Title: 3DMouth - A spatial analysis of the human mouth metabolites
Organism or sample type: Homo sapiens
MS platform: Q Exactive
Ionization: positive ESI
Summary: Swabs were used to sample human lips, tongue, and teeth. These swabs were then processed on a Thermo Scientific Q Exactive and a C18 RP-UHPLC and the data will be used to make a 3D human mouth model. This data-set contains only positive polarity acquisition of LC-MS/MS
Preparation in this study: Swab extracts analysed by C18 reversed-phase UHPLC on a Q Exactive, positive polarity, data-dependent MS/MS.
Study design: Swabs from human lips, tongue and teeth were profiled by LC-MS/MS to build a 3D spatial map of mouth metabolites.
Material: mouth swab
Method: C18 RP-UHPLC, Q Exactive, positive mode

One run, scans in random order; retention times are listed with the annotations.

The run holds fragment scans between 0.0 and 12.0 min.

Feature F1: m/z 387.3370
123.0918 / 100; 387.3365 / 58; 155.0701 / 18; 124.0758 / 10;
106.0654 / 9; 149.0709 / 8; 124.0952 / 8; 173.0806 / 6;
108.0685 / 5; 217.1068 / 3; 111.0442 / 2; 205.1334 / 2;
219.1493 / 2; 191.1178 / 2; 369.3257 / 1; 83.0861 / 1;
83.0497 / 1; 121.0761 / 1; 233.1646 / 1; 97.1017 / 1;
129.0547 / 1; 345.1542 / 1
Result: Ion C25H43N2O+, likely [M+H]+ of C25H42N2O; structure open. Likely class: Benzene and substituted derivatives. Eluted at 7.9 min.
Assigned peaks: m/z 387.3365 C25H43N2O+ (precursor); m/z 149.0709 C8H9N2O+; m/z 124.0758 C7H10NO+; m/z 123.0918 C7H11N2+; m/z 106.0654 C7H8N+

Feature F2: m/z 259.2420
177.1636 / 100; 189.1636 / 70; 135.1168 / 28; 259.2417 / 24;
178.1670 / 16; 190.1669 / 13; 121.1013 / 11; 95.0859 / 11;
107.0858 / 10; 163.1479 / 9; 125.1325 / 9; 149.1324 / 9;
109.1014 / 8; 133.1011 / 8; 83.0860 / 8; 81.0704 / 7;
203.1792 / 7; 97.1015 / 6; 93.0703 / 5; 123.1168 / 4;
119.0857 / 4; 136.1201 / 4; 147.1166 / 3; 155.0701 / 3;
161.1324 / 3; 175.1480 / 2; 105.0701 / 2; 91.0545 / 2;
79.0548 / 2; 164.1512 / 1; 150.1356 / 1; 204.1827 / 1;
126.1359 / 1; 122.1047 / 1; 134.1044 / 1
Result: Composition C19H31+; not identified further. Eluted at 7.2 min.
Structure candidates, most likely first: 0.08 5alpha-Androstan-3beta-ol, CC12CCCC1C1CCC3CC(O)CCC3(C)C1CC2 as [M+H-H2O]+; 0.05 CCCC=CC=C(C)C=CC1=C(C)CCCC1(C)C as [M+H]+; 0.87 none of these
Assigned peaks: m/z 259.2417 C19H31+ (precursor); m/z 203.1792 C15H23+ (C4H8 lost); m/z 189.1636 C14H21+ (C5H10 lost); m/z 177.1636 C13H21+ (C6H10 lost); m/z 163.1479 C12H19+ (C7H12 lost); m/z 149.1324 C11H17+ (C8H14 lost); m/z 135.1168 C10H15+ (C9H16 lost); m/z 125.1325 C9H17+ (C10H14 lost); m/z 123.1168 C9H15+ (C10H16 lost); m/z 121.1013 C9H13+ (C10H18 lost); m/z 119.0857 C9H11+ (C10H20 lost); m/z 109.1014 C8H13+ (C11H18 lost); m/z 107.0858 C8H11+ (C11H20 lost); m/z 97.1015 C7H13+ (C12H18 lost); m/z 95.0859 C7H11+ (C12H20 lost); m/z 93.0703 C7H9+ (C12H22 lost); m/z 83.0860 C6H11+ (C13H20 lost); m/z 81.0704 C6H9+ (C13H22 lost)

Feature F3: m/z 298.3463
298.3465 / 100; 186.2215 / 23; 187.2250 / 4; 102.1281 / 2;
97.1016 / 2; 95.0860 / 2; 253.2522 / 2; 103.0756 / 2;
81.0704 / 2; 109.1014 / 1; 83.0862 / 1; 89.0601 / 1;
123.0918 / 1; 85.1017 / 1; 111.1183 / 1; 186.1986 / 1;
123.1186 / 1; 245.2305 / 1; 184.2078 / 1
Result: Composition C20H44N+; not identified further. Likely class: Organonitrogen compounds. Eluted at 7.6 min.
Assigned peaks: m/z 298.3465 C20H44N+ (precursor); m/z 186.2215 C12H28N+ (C8H16 lost); m/z 102.1281 C6H16N+ (C14H28 lost); m/z 97.1016 C7H13+; m/z 85.1017 C6H13+; m/z 83.0862 C6H11+

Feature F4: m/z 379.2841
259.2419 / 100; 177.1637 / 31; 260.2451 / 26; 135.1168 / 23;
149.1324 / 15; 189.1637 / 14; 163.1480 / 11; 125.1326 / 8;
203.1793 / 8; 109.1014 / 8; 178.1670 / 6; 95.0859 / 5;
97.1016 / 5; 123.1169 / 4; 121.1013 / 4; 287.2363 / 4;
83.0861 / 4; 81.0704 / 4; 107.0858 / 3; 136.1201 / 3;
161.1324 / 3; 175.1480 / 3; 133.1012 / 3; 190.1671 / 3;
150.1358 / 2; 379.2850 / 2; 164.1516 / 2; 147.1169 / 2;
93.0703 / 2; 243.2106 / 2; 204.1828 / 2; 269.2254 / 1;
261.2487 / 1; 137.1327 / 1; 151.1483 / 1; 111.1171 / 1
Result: Ion C23H39O4+, likely [M+H]+ of C23H38O4; structure open. Likely class: Prenol lipids. Eluted at 7.1 min.
Assigned peaks: m/z 379.2850 C23H39O4+ (precursor); m/z 259.2419 C19H31+ (C4H8O4 lost); m/z 203.1793 C15H23+ (C8H16O4 lost); m/z 189.1637 C14H21+ (C9H18O4 lost); m/z 177.1637 C13H21+; m/z 163.1480 C12H19+; m/z 149.1324 C11H17+; m/z 135.1168 C10H15+; m/z 125.1326 C9H17+; m/z 123.1169 C9H15+; m/z 109.1014 C8H13+; m/z 97.1016 C7H13+; m/z 95.0859 C7H11+

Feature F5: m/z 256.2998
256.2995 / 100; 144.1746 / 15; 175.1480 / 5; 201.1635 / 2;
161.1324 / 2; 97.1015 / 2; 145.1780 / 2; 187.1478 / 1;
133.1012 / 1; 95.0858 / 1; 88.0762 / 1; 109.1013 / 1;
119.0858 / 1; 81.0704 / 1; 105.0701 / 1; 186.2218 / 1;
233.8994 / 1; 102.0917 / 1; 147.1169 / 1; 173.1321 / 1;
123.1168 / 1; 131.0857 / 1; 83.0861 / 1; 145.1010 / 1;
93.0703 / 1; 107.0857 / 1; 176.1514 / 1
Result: Composition C17H38N+; not identified further. Likely class: Organonitrogen compounds. Eluted at 7.7 min.
Assigned peaks: m/z 256.2995 C17H38N+ (precursor); m/z 186.2218 C12H28N+ (C5H10 lost); m/z 144.1746 C9H22N+ (C8H16 lost); m/z 97.1015 C7H13+ (C10H25N lost)

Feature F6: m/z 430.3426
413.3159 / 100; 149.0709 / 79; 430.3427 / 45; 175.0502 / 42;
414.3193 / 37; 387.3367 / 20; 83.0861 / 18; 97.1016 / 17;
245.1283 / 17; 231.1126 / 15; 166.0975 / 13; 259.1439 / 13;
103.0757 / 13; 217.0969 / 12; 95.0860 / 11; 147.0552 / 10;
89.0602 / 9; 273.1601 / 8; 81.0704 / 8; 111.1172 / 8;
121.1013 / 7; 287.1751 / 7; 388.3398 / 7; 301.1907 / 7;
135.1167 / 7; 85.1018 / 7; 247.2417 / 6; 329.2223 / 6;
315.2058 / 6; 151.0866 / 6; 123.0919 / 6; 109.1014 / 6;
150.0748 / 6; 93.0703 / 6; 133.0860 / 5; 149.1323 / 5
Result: Composition C26H44N3O2+; not identified further. Likely class: Benzene and substituted derivatives. Eluted at 7.7 min.
Assigned peaks: m/z 430.3427 C26H44N3O2+ (precursor); m/z 413.3159 C26H41N2O2+ (NH3 lost); m/z 387.3367 C25H43N2O+ (HNCO lost); m/z 329.2223 C20H29N2O2+ (C6H15N lost); m/z 315.2058 C19H27N2O2+ (C7H17N lost); m/z 301.1907 C18H25N2O2+ (C8H19N lost); m/z 287.1751 C17H23N2O2+ (C9H21N lost); m/z 273.1601 C16H21N2O2+ (C10H23N lost); m/z 259.1439 C15H19N2O2+ (C11H25N lost); m/z 247.2417 C18H31+ (C8H13N3O2 lost); m/z 245.1283 C14H17N2O2+ (C12H27N lost); m/z 231.1126 C13H15N2O2+ (C13H29N lost); m/z 217.0969 C12H13N2O2+; m/z 175.0502 C9H7N2O2+; m/z 166.0975 C8H12N3O+; m/z 151.0866 C8H11N2O+; m/z 149.1323 C11H17+; m/z 149.0709 C8H9N2O+; m/z 147.0552 C8H7N2O+; m/z 135.1167 C10H15+; m/z 123.0919 C7H11N2+; m/z 121.1013 C9H13+; m/z 111.1172 C8H15+; m/z 109.1014 C8H13+; m/z 103.0757 C5H11O2+; m/z 97.1016 C7H13+; m/z 95.0860 C7H11+; m/z 93.0703 C7H9+; m/z 85.1018 C6H13+; m/z 83.0861 C6H11+; m/z 81.0704 C6H9+
